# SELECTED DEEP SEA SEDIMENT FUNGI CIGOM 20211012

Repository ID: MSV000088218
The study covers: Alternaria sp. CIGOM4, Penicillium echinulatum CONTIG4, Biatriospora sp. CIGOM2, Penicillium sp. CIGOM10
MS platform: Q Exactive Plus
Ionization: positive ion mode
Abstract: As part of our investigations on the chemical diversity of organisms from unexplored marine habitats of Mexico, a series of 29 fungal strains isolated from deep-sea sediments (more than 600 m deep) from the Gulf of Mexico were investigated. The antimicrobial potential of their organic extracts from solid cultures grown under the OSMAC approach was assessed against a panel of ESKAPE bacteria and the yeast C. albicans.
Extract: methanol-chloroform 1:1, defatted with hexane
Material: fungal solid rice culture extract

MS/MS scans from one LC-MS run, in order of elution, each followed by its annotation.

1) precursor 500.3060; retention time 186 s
strong (>30%): 201.1118 [C10H17O4+]
medium (5-30%): 89.0602 [C4H9O2+] 133.0859 [C6H13O3+] 202.1152 245.1380 [C12H21O5+] 289.1639
weak (<5%): 157.0857 183.1016 246.1411 333.1908
Call: C22H46NO11+; most likely C22H42O11 as [M+NH4]+. No structure assigned.

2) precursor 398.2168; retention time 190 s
strong (>30%): 73.0290 [C3H5O2+] 198.1121 [C10H16NO3+] 224.1276 [C12H18NO3+] 226.1069 [C11H16NO4+] 398.2166 [C20H32NO7+ precursor]
medium (5-30%): 83.0860 [C6H11+] 86.0968 [C5H12N+] 103.0394 [C4H7O3+] 111.0805 [C7H11O+] 113.0599 [C6H9O2+] 137.0962 [C9H13O+] 153.0908 [C9H13O2+] 154.0496 [C7H8NO3+] 165.0910 [C10H13O2+] 168.0652 [C8H10NO3+] 170.0809 [C8H12NO3+] 172.0966 [C8H14NO3+] 184.0962 [C9H14NO3+] 210.1118 212.0912 [C10H14NO4+] 214.1065 225.1306 240.1225 326.1573 337.1756 338.1977 [C18H28NO5+ (loss of C2H4O2)] 356.2060 380.2057
Call: Ion formula C20H32NO7+; adduct and structure open.

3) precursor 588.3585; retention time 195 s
strong (>30%): 201.1117 [C10H17O4+]
medium (5-30%): 89.0601 [C4H9O2+] 133.0858 [C6H13O3+] 202.1152 245.1378 289.1638
weak (<5%): 157.0856 177.1116 183.1016 227.1267 246.1413 290.1678 333.1905
Call: C26H54NO13+; most likely C26H50O13 as [M+NH4]+. No structure assigned. Class: Fatty Acyls.
Structure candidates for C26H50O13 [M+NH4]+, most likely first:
- O=C(CCCCCCC(=O)OCCOCCOCCOCCOCCO)OCCOCCOCCOCCO (in silico): 19%
- something else: 81%

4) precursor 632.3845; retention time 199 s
strong (>30%): 89.0602 [C4H9O2+] 201.1118 [C10H17O4+]
medium (5-30%): 133.0858 [C6H13O3+] 202.1152 245.1379 [C12H21O5+] 289.1641 433.1641 434.1672
weak (<5%): 83.0860 87.0444 177.1109 183.1014 [C10H15O3+] 227.1270 246.1409 272.0803 273.0824 333.1897 378.0507 392.0657 434.1116 435.1691
Call: C28H58NO14+; most likely C28H54O14 as [M+NH4]+. No structure assigned.
Structure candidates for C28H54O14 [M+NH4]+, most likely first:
- O=C(CCCCCCC(=O)OCCOCCOCCOCCOCCO)OCCOCCOCCOCCOCCO (in silico): 13%
- O=C(O)CCCCCCC(=O)OCCOCCOCCOCCOCCOCCOCCOCCOCCOCCO (in silico): 6%
- something else: 81%

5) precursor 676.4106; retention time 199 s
strong (>30%): 89.0602 [C4H9O2+] 201.1118 [C10H17O4+]
medium (5-30%): 133.0858 [C6H13O3+] 202.1152 245.1380 [C12H21O5+] 289.1640
weak (<5%): 71.0498 83.0860 87.0445 157.0856 177.1118 183.1015 [C10H15O3+] 184.0731 227.1272 246.1410 333.1906 392.0641
Call: C30H62NO15+; most likely C30H58O15 as [M+NH4]+. No structure assigned.
Structure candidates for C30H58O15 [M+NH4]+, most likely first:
- O=C(O)CCCCCCC(=O)OCCOCCOCCOCCOCCOCCOCCOCCOCCOCCOCCO (in silico): 7%
- O=C(CCCCCCC(=O)OCCOCCOCCOCCOCCOCCO)OCCOCCOCCOCCOCCO (in silico): 4%
- something else: 89%

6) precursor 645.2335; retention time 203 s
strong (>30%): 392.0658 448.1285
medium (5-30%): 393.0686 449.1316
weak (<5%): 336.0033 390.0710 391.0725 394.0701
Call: Unassigned.

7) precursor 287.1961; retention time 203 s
strong (>30%): 72.0814 [C4H10N+] 86.0969 [C5H12N+] 114.0915 [C6H12NO+] 128.1070 [C7H14NO+] 132.1019 [C6H14NO2+] 146.1173 [C7H16NO2+]
medium (5-30%): 73.0291 [C3H5O2+] 129.1105 133.1052 142.0862 [C7H12NO2+] 156.1020 [C8H14NO2+] 172.0969 [C8H14NO3+] 271.0585
weak (<5%): 55.0550 57.0706 69.0706 73.0847 85.0653 87.0447 87.1002 97.0650 99.0446 [C5H7O2+] 115.0950 147.1195 155.1069 184.0974 229.1206
Call: C14H27N2O4+; most likely C14H26N2O4 as [M+H]+. No structure assigned. Class: Carboxylic acids and derivatives.

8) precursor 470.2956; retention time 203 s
strong (>30%): 215.1275 [C11H19O4+]
medium (5-30%): 89.0602 [C4H9O2+] 216.1308 259.1537 303.1796
weak (<5%): 133.0858 [C6H13O3+] 347.2061
Call: C21H44NO10+; most likely C21H40O10 as [M+NH4]+. No structure assigned.
Structure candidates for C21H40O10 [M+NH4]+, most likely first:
- O=C(O)CCCCCCCC(=O)OCCOCCOCCOCCOCCOCCO (in silico): 21%
- something else: 79%

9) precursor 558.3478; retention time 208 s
strong (>30%): 215.1275 [C11H19O4+]
medium (5-30%): 89.0602 [C4H9O2+] 133.0858 [C6H13O3+] 216.1308 259.1536 [C13H23O5+] 303.1799 [C15H27O6+]
weak (<5%): 125.0961 241.1427 260.1573 347.2059
Call: C25H52NO12+; most likely C25H48O12 as [M+NH4]+. No structure assigned.
Structure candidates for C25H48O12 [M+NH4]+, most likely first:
- O=C(O)CCCCCCCC(=O)OCCOCCOCCOCCOCCOCCOCCOCCO (in silico): 13%
- O=C(CCCCCCCC(=O)OCCOCCOCCOCCO)OCCOCCOCCOCCO (in silico): 9%
- something else: 78%

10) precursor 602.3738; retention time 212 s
strong (>30%): 215.1275 [C11H19O4+]
medium (5-30%): 89.0602 [C4H9O2+] 133.0858 [C6H13O3+] 216.1307 259.1536 [C13H23O5+] 303.1796
weak (<5%): 59.9283 125.0964 177.1117 241.1437 347.2060
Call: C27H56NO13+; most likely C27H52O13 as [M+NH4]+. No structure assigned.
Structure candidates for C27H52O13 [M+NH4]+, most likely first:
- O=C(O)CCCCCCCC(=O)OCCOCCOCCOCCOCCOCCOCCOCCOCCO (in silico): 15%
- O=C(CCCCCCCC(=O)OCCOCCOCCOCCOCCO)OCCOCCOCCOCCO (in silico): 7%
- something else: 78%

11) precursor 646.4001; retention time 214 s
strong (>30%): 89.0602 [C4H9O2+] 215.1275 [C11H19O4+] 392.0658
medium (5-30%): 133.0858 [C6H13O3+] 216.1308 259.1535 303.1794 393.0683 448.1284 449.1308
weak (<5%): 87.0446 125.0962 177.1124 197.1172 241.1432 260.1566 347.2054 394.0711
Call: C29H60NO14+; most likely C29H56O14 as [M+NH4]+. No structure assigned.
Structure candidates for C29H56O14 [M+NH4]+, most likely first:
- O=C(O)CCCCCCCC(=O)OCCOCCOCCOCCOCCOCCOCCOCCOCCOCCO (in silico): 16%
- something else: 84%

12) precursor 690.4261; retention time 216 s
strong (>30%): 89.0602 [C4H9O2+] 215.1275 [C11H19O4+]
medium (5-30%): 133.0858 [C6H13O3+] 216.1308 259.1535 [C13H23O5+] 303.1797
weak (<5%): 87.0444 125.0962 177.1119 197.1168 241.1427 260.1562 347.2062
Call: C31H64NO15+; most likely C31H60O15 as [M+NH4]+. No structure assigned.
Structure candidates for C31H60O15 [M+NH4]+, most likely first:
- O=C(O)CCCCCCCC(=O)OCCOCCOCCOCCOCCOCCOCCOCCOCCOCCOCCO (in silico): 20%
- something else: 80%

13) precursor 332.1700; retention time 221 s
strong (>30%): 73.0290 [C3H5O2+] 87.0445 [C4H7O2+] 128.1069 [C7H14NO+] 156.1017 [C8H14NO2+] 202.1070 [C9H16NO4+] 218.1383 [C10H20NO4+]
medium (5-30%): 86.0969 [C5H12N+] 111.0807 [C7H11O+] 129.1102 135.1168 [C10H15+] 146.1172 [C7H16NO2+] 155.1064 [C9H15O2+] 163.1110 172.0964 [C8H14NO3+] 203.1102 214.1069 [C10H16NO4+] 214.1432 226.1071 [C11H16NO4+] 227.1098 236.1275 244.1178 [C11H18NO5+ (loss of C4H8O2)] 258.1329 270.0412 288.0520 293.0579 304.1754 [C14H26NO6+ (loss of CO)]
weak (<5%): 57.0706 [C4H9+] 184.0966 [C9H14NO3+]
Call: Ion formula C15H26NO7+; adduct and structure open.

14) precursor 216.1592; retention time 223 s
strong (>30%): 86.0969 [C5H12N+] 128.1070 [C7H14NO+ (loss of C4H8O2)] 170.1173 [C9H16NO2+ (loss of C2H6O)]
medium (5-30%): 129.1105 171.1208 172.0965 [C8H14NO3+ (loss of C3H8)] 174.1487 [C9H20NO2+ (loss of C2H2O)]
weak (<5%): 86.0605 216.1592 [C11H22NO3+ precursor]
Call: Ethyl 3-(N-butylacetamido)propionate, CCCCN(CCC(=O)OCC)C(C)=O; C11H21NO3, [M+H]+. No standard was run. Class: Carboxylic acids and derivatives.
Structure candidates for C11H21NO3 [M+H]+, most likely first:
- Ethyl 3-(N-butylacetamido)propionate, CCCCN(CCC(=O)OCC)C(C)=O: 95%
- something else: 5%

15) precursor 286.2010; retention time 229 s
strong (>30%): 86.0969 137.0596 [C8H9O2+] 249.1481
medium (5-30%): 95.0859 [C7H11+] 99.0444 [C5H7O2+] 107.0858 [C8H11+] 111.0442 [C6H7O2+] 119.0856 [C9H11+] 125.0598 [C7H9O2+] 128.1066 133.1009 [C10H13+] 138.0631 146.1174 173.1322 [C13H17+] 175.1120 [C12H15O+] 175.1481 [C13H19+] 185.1323 [C14H17+] 193.1220 [C12H17O2+ (loss of C3H11NO2)] 203.1429 [C14H19O+ (loss of CH9NO3)] 213.1273 215.1428 [C15H19O+ (loss of H9NO3)] 221.1531 [C14H21O2+ (loss of CH7NO2)] 231.1375 233.1530 240.1224 243.1576 250.1512 267.1585
Call: Ion formula C15H28NO4+; adduct and structure open.

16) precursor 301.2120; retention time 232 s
strong (>30%): 86.0969 [C5H12N+] 128.1070 [C7H14NO+] 146.1174 [C7H16NO2+]
medium (5-30%): 57.0707 [C4H9+] 73.0290 [C3H5O2+] 147.1209 156.1017 [C8H14NO2+] 172.0966 [C8H14NO3+] 214.1073 [C10H16NO4+ (loss of C5H13N)] 249.1480 258.1331
weak (<5%): 69.0705 85.0654 87.0445 87.1001 120.0810 [C8H10N+] 129.1105 130.0866 [C6H12NO2+] 137.0595
Call: C15H29N2O4+; most likely C15H28N2O4 as [M+H]+. No structure assigned. Class: Carboxylic acids and derivatives.

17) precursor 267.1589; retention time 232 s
strong (>30%): 137.0596 [C8H9O2+] 249.1480
medium (5-30%): 81.0704 [C6H9+] 86.0970 95.0859 [C7H11+] 107.0858 [C8H11+] 109.1016 [C8H13+] 111.0443 [C6H7O2+] 125.0598 [C7H9O2+] 138.0629 151.0000 165.0154 175.1482 [C13H19+ (loss of C2H4O4)] 185.1323 [C14H17+ (loss of CH6O4)] 203.1427 [C14H19O+ (loss of CH2O2 + H2O)] 213.1272 [C15H17O+ (loss of 3 H2O)] 221.1531 [C14H21O2+ (loss of CH2O2)] 231.1383 [C15H19O2+ (loss of 2 H2O)] 234.0734 250.1517
weak (<5%): 93.0702 119.0855 [C9H11+] 135.0804 149.0962 151.0755 182.1172 213.1635 249.1856
Call: Ion formula C15H23O4+; adduct and structure open.

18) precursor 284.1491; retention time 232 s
strong (>30%): 198.1123 [C10H16NO3+ (loss of C4H6O2)] 240.1227 [C12H18NO4+ (loss of C2H4O)] 284.1488 [C14H22NO5+ precursor]
medium (5-30%): 73.0291 [C3H5O2+] 87.0445 [C4H7O2+] 137.0595 [C8H9O2+] 153.0908 [C9H13O2+] 177.0881 181.0857 [C10H13O3+] 199.1158 212.1279 [C11H18NO3+ (loss of C3H4O2)] 222.1122 [C12H16NO3+ (loss of C2H6O2)] 241.1264 249.1480
weak (<5%): 63.0004 86.0969 107.0858 [C8H11+] 160.9762 166.0495 [C8H8NO3+] 168.0655 [C8H10NO3+] 180.1024 [C10H14NO2+] 184.0597 194.1172 [C11H16NO2+ (loss of C3H6O3)] 213.1281 221.1529 223.1152 224.1279 [C12H18NO3+ (loss of C2H4O2)] 266.1381
Call: C14H22NO5+; most likely C14H21NO5 as [M+H]+. No structure assigned.

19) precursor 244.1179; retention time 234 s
strong (>30%): 57.0707 [C4H9+] 143.0338 [C6H7O4+]
medium (5-30%): 85.0653 [C5H9O+] 102.0916 [C5H12NO+] 128.0343 [C5H6NO3+] 154.0498 [C7H8NO3+ (loss of C4H10O2)] 160.0602 [C6H10NO4+ (loss of C5H8O)]
weak (<5%): 58.0741 86.0970 118.0500 144.0371 172.0967 184.0971 202.1082 210.1119 212.0916 [C10H14NO4+ (loss of CH4O)]
Call: Ion formula C11H18NO5+; adduct and structure open.

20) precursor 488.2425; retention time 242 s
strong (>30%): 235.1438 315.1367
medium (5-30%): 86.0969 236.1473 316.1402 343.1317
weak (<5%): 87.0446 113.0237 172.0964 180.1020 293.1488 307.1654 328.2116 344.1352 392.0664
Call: No confident match or formula.
